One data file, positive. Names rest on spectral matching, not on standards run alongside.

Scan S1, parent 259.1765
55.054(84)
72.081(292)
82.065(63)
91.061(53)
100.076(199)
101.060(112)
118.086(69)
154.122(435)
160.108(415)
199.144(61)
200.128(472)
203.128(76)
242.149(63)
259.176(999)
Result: C11H23N4O3+; most likely C11H22N4O3 as [M+H]+. No structure assigned. Class: Carboxylic acids and derivatives. Retention time: 186 s.
Chance of each structure for C11H22N4O3 [M+H]+: CC(C)C(NC(=O)CCCCNC(=N)N)C(=O)O (in silico) (0.18); 5-[5-(diaminomethylideneamino)pentanoylamino]pentanoic acid, NC(N)=NCCCCC(=O)NCCCCC(=O)O (0.04); not listed (0.78)
Peaks: 55.054 = C4H7+; 72.081 = C4H10N+; 82.065 = C5H8N+; 100.076 = C5H10NO+; 101.060 = C5H9O2+; 118.086 = C5H12NO2+; 154.122 = C9H16NO+; 160.108 = C6H14N3O2+ (C5H9NO lost); 199.144 = C10H19N2O2+ (CH4N2O lost); 200.128 = C10H18NO3+ (CH5N3 lost); 242.149 = C11H20N3O3+ (NH3 lost); 259.176 = C11H23N4O3+ precursor

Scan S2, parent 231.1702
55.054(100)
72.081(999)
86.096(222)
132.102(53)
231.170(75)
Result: C11H23N2O3+; most likely C11H22N2O3 as [M+H]+. No structure assigned. Class: Carboxylic acids and derivatives. Retention time: 187 s.
Chance of each structure for C11H22N2O3 [M+H]+: Valylleucine, CC(C)CC(NC(=O)C(N)C(C)C)C(=O)O (0.08); ValylIsoleucine, CCC(C)C(NC(=O)C(N)C(C)C)C(=O)O (0.05); not listed (0.87)
Peaks: 55.054 = C4H7+; 72.081 = C4H10N+; 86.096 = C5H12N+; 132.102 = C6H14NO2+ (C5H9NO lost); 231.170 = C11H23N2O3+ precursor

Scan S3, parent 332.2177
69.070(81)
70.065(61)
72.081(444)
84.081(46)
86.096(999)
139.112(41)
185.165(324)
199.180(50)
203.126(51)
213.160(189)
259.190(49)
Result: C15H30N3O5+; most likely C15H29N3O5 as [M+H]+. No structure assigned. Retention time: 188 s.
Chance of each structure for C15H29N3O5 [M+H]+: Leu-Val-Thr, CC(C)CC(N)C(=O)NC(C(=O)NC(C(=O)O)C(C)O)C(C)C (0.12); Ile-Val-Thr, CCC(C)C(N)C(=O)NC(C(=O)NC(C(=O)O)C(C)O)C(C)C (0.08); not listed (0.80)
Peaks: 69.070 = C5H9+; 70.065 = C4H8N+; 72.081 = C4H10N+; 84.081 = C5H10N+; 86.096 = C5H12N+; 139.112 = C9H15O+; 185.165 = C10H21N2O+; 199.180 = C11H23N2O+; 213.160 = C11H21N2O2+; 259.190 = C14H27O4+ (CH3N3O lost)

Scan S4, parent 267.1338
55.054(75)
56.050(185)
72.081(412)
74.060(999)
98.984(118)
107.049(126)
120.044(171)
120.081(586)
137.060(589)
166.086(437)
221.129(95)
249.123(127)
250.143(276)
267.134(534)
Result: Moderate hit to H-Thr-Phe-OH, CC(O)C(N)C(=O)NC(Cc1ccccc1)C(=O)O; C13H18N2O4 as [M+H]+. The formula is firmer than the structure. Compound class: Organic acids and derivatives > Carboxylic acids and derivatives. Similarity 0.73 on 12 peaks. Retention time: 188 s.
Peaks: 56.050 = C3H6N+; 72.081 = C4H10N+; 74.060 = C3H8NO+; 120.081 = C8H10N+; 137.060 = C8H9O2+; 166.086 = C9H12NO2+; 221.129 = C12H17N2O2+ (CH2O2 lost); 249.123 = C13H17N2O3+ (H2O lost); 267.134 = C13H19N2O4+ precursor

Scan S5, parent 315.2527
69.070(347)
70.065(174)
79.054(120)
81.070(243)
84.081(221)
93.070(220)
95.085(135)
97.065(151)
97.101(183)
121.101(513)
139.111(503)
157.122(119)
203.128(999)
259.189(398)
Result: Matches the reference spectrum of Dibutyl sebacate. Formula C18H34O4, ion [M+H]+, structure CCCCOC(=O)CCCCCCCCC(=O)OCCCC. (Fatty Acyls). Retention time: 188 s.
Peaks: 69.070 = C5H9+; 79.054 = C6H7+; 81.070 = C6H9+; 93.070 = C7H9+; 95.085 = C7H11+; 97.065 = C6H9O+; 97.101 = C7H13+; 121.101 = C9H13+; 139.111 = C9H15O+; 157.122 = C9H17O2+ from *CCCCC(=O)OCCCC; 203.128 = C10H19O4+; 259.189 = C14H27O4+ from *OC(=O)CCCCCCCCC(=O)OCCCC

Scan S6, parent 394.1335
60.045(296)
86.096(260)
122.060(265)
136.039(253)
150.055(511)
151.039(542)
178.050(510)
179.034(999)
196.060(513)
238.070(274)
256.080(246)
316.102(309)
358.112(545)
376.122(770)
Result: The ion is C15H24NO11+. Retention time: 188 s.
Peaks: 60.045 = C2H6NO+; 86.096 = C5H12N+; 122.060 = C7H8NO+; 136.039 = C7H6NO2+; 150.055 = C8H8NO2+; 151.039 = C8H7O3+; 178.050 = C9H8NO3+; 179.034 = C9H7O4+; 196.060 = C9H10NO4+; 256.080 = C11H14NO6+; 316.102 = C13H18NO8+ (C2H6O3 lost); 358.112 = C15H20NO9+ (2 H2O lost); 376.122 = C15H22NO10+ (H2O lost)

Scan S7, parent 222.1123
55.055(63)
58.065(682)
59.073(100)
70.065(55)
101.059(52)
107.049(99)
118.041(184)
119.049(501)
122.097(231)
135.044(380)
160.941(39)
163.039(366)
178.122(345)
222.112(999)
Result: The ion is C12H16NO3+. Retention time: 189 s.
Peaks: 55.055 = C4H7+; 58.065 = C3H8N+; 70.065 = C4H8N+; 101.059 = C5H9O2+; 107.049 = C7H7O+; 118.041 = C8H6O+•; 119.049 = C8H7O+; 122.097 = C8H12N+; 135.044 = C8H7O2+ (C4H9NO lost); 163.039 = C9H7O3+ (C3H9N lost); 178.122 = C11H16NO+ (CO2 lost); 222.112 = C12H16NO3+ precursor

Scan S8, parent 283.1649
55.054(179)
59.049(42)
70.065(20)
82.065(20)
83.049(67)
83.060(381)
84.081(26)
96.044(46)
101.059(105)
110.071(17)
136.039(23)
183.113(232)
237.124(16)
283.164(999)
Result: Ion formula probably C14H23N2O4+. Another ion of the same compound would help confirm this. Retention time: 189 s.
Peaks: 55.054 = C4H7+; 59.049 = C3H7O+; 70.065 = C4H8N+; 82.065 = C5H8N+; 83.049 = C5H7O+; 83.060 = C4H7N2+; 84.081 = C5H10N+; 96.044 = C5H6NO+; 101.059 = C5H9O2+; 136.039 = C7H6NO2+; 183.113 = C9H15N2O2+; 237.124 = C12H17N2O3+ (C2H6O lost); 283.164 = C14H23N2O4+ precursor

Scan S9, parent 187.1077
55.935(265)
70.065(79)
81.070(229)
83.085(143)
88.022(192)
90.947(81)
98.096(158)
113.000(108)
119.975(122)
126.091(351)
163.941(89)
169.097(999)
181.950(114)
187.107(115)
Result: C8H15N2O3+; most likely C8H14N2O3 as [M+H]+. No structure assigned. Retention time: 189 s.
Chance of each structure for C8H14N2O3 [M+H]+: 4-(5-methyl-2-oxoimidazolidin-4-yl)butanoic acid, CC1NC(=O)NC1CCCC(=O)O (0.35); 5-(2-oxoimidazolidin-4-yl)pentanoic acid, O=C(O)CCCCC1CNC(=O)N1 (0.04); not listed (0.61)
Peaks: 70.065 = C4H8N+; 81.070 = C6H9+; 83.085 = C6H11+; 98.096 = C6H12N+ (C2H3NO3 lost); 126.091 = C7H12NO+ (CH3NO2 lost); 169.097 = C8H13N2O2+ (H2O lost); 187.107 = C8H15N2O3+ precursor

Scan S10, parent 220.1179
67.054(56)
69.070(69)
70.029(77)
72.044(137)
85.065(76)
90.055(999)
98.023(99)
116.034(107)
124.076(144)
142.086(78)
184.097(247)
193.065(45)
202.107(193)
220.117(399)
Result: Level 2: pantothenic acid | C9H17NO5 | [M+H]+ | CC(C)(CO)C(O)C(=O)NCCC(=O)O. Class: Organooxygen compounds. Retention time: 190 s.
Peaks: 67.054 = C5H7+; 69.070 = C5H9+; 70.029 = C3H4NO+; 72.044 = C3H6NO+; 85.065 = C5H9O+; 90.055 = C3H8NO2+; 98.023 = C4H4NO2+; 116.034 = C4H6NO3+ from *C(=O)NCCC(=O)O; 124.076 = C7H10NO+ (C2H8O4 lost); 142.086 = C7H12NO2+ (C2H6O3 lost); 184.097 = C9H14NO3+ (2 H2O lost); 202.107 = C9H16NO4+ (H2O lost); 220.117 = C9H18NO5+ precursor

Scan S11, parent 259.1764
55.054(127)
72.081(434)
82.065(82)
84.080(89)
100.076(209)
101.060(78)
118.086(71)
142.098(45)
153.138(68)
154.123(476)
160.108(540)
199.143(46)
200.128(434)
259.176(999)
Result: C11H23N4O3+; most likely C11H22N4O3 as [M+H]+. No structure assigned. Class: Carboxylic acids and derivatives. Retention time: 190 s.
Chance of each structure for C11H22N4O3 [M+H]+: CC(C)C(NC(=O)CCCCNC(=N)N)C(=O)O (in silico) (0.18); 5-[5-(diaminomethylideneamino)pentanoylamino]pentanoic acid, NC(N)=NCCCCC(=O)NCCCCC(=O)O (0.04); not listed (0.78)
Peaks: 55.054 = C4H7+; 72.081 = C4H10N+; 82.065 = C5H8N+; 84.080 = C5H10N+; 100.076 = C5H10NO+; 101.060 = C5H9O2+; 118.086 = C5H12NO2+; 142.098 = C6H12N3O+; 153.138 = C9H17N2+; 154.123 = C9H16NO+; 160.108 = C6H14N3O2+ (C5H9NO lost); 199.143 = C10H19N2O2+ (CH4N2O lost); 200.128 = C10H18NO3+ (CH5N3 lost); 259.176 = C11H23N4O3+ precursor

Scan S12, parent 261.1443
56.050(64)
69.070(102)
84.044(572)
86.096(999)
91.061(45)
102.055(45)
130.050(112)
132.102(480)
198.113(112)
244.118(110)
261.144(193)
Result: Neutral formula C11H20N2O5 ([M+H]+); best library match gamma-Glutamylleucine, SMILES CC(C)CC(N=C(O)CCC(N)C(=O)O)C(=O)O. Regioisomers cannot be ruled out by MS2. (Organic acids and derivatives / Carboxylic acids and derivatives). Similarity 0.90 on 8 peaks. Retention time: 190 s.
Peaks: 56.050 = C3H6N+; 84.044 = C4H6NO+; 86.096 = C5H12N+; 102.055 = C4H8NO2+; 130.050 = C5H8NO3+; 132.102 = C6H14NO2+; 198.113 = C10H16NO3+ (CH5NO2 lost); 244.118 = C11H18NO5+ (NH3 lost); 261.144 = C11H21N2O5+ precursor

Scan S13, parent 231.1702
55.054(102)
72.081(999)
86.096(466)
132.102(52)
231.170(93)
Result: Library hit: ValylIsoleucine; C11H22N2O3; [M+H]+; CCC(C)C(NC(=O)C(N)C(C)C)C(=O)O. No standard was run, so an isomer is possible. Compound class: Organic acids and derivatives > Carboxylic acids and derivatives. Retention time: 191 s.
Peaks: 55.054 = C4H7+; 72.081 = C4H10N+; 86.096 = C5H12N+; 132.102 = C6H14NO2+ (C5H9NO lost); 231.170 = C11H23N2O3+ precursor

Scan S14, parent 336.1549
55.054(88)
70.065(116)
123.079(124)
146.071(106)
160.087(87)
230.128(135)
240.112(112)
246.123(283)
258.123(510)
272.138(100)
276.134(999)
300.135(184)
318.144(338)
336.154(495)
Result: Ion formula probably C16H22N3O5+. Retention time: 192 s.
Peaks: 55.054 = C4H7+; 70.065 = C4H8N+; 123.079 = C6H9N3+•; 146.071 = C8H8N3+; 160.087 = C9H10N3+; 230.128 = C13H16N3O+; 240.112 = C14H14N3O+ (C2H8O4 lost); 246.123 = C13H16N3O2+ (C3H6O3 lost); 258.123 = C14H16N3O2+ (C2H6O3 lost); 272.138 = C15H18N3O2+ (CH2O2 + H2O lost); 276.134 = C14H18N3O3+ (C2H4O2 lost); 300.135 = C16H18N3O3+ (2 H2O lost); 318.144 = C16H20N3O4+ (H2O lost); 336.154 = C16H22N3O5+ precursor

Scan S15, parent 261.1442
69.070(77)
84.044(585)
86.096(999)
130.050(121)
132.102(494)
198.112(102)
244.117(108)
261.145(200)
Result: Neutral formula C11H20N2O5 ([M+H]+); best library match gamma-Glutamylleucine, SMILES CC(C)CC(N=C(O)CCC(N)C(=O)O)C(=O)O. A positional isomer or stereoisomer could give the same spectrum. (Organic acids and derivatives > Carboxylic acids and derivatives). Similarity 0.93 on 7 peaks. Retention time: 194 s.
Peaks: 84.044 = C4H6NO+; 86.096 = C5H12N+; 130.050 = C5H8NO3+; 132.102 = C6H14NO2+; 198.112 = C10H16NO3+ (CH5NO2 lost); 244.117 = C11H18NO5+ (NH3 lost); 261.145 = C11H21N2O5+ precursor

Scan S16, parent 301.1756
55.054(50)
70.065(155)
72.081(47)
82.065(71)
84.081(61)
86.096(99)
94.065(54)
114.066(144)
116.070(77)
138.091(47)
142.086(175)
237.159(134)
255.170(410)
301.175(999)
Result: Ion formula probably C14H25N2O5+. Another ion of the same compound would help confirm this. Retention time: 195 s.
Peaks: 55.054 = C4H7+; 70.065 = C4H8N+; 72.081 = C4H10N+; 82.065 = C5H8N+; 84.081 = C5H10N+; 86.096 = C5H12N+; 94.065 = C6H8N+; 116.070 = C5H10NO2+; 138.091 = C8H12NO+; 142.086 = C7H12NO2+; 237.159 = C13H21N2O2+ (CH2O2 + H2O lost); 255.170 = C13H23N2O3+ (CH2O2 lost); 301.175 = C14H25N2O5+ precursor

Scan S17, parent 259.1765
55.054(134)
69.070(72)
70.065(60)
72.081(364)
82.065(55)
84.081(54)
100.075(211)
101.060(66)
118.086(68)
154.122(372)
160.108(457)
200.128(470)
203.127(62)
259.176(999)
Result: C11H23N4O3+; most likely C11H22N4O3 as [M+H]+. No structure assigned. Class: Carboxylic acids and derivatives. Retention time: 196 s.
Chance of each structure for C11H22N4O3 [M+H]+: CC(C)C(NC(=O)CCCCNC(=N)N)C(=O)O (in silico) (0.18); 5-[5-(diaminomethylideneamino)pentanoylamino]pentanoic acid, NC(N)=NCCCCC(=O)NCCCCC(=O)O (0.04); not listed (0.78)
Peaks: 55.054 = C4H7+; 69.070 = C5H9+; 70.065 = C4H8N+; 72.081 = C4H10N+; 82.065 = C5H8N+; 84.081 = C5H10N+; 100.075 = C5H10NO+; 101.060 = C5H9O2+; 118.086 = C5H12NO2+; 154.122 = C9H16NO+; 160.108 = C6H14N3O2+ (C5H9NO lost); 200.128 = C10H18NO3+ (CH5N3 lost); 259.176 = C11H23N4O3+ precursor

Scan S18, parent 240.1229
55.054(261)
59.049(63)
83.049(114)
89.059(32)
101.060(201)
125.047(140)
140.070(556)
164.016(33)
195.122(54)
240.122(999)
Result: The ion is C12H18NO4+. Retention time: 197 s.
Chance of each structure for C12H17NO4 [M+H]+: CCc1c(O)c(=O)ccn1CCCCC(=O)O (in silico) (0.17); not listed (0.83)
Peaks: 55.054 = C4H7+; 59.049 = C3H7O+; 83.049 = C5H7O+; 89.059 = C4H9O2+; 101.060 = C5H9O2+; 125.047 = C6H7NO2+•; 140.070 = C7H10NO2+; 240.122 = C12H18NO4+ precursor

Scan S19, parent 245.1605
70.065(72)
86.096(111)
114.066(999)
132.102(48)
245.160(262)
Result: C10H21N4O3+; most likely C10H20N4O3 as [M+H]+. No structure assigned. Class: Carboxylic acids and derivatives. Retention time: 197 s.
Chance of each structure for C10H20N4O3 [M+H]+: CCC(C)C(NC(=O)CN(C)C(=N)N)C(=O)O (0.11); CC(C)CC(NC(=O)CN(C)C(=N)N)C(=O)O (0.10); not listed (0.79)
Peaks: 70.065 = C4H8N+; 86.096 = C5H12N+; 114.066 = C4H8N3O+; 132.102 = C6H14NO2+; 245.160 = C10H21N4O3+ precursor

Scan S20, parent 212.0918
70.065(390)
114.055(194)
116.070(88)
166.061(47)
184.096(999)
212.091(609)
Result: The ion is C10H14NO4+. Class: Carboxylic acids and derivatives. Retention time: 197 s.
Peaks: 70.065 = C4H8N+; 114.055 = C5H8NO2+ (C5H6O2 lost); 116.070 = C5H10NO2+ (C5H4O2 lost); 184.096 = C9H14NO3+ (CO lost); 212.091 = C10H14NO4+ precursor

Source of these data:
Species: Mus musculus
Acquired on: Q Exactive
Preparation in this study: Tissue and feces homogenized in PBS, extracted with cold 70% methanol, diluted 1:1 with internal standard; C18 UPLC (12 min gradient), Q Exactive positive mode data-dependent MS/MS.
Material: feces
Genotype: wild type
Extract: 70% methanol
Project: BAAT knockout mouse metabolome
Keywords: Mouse, bile acid, BAAT
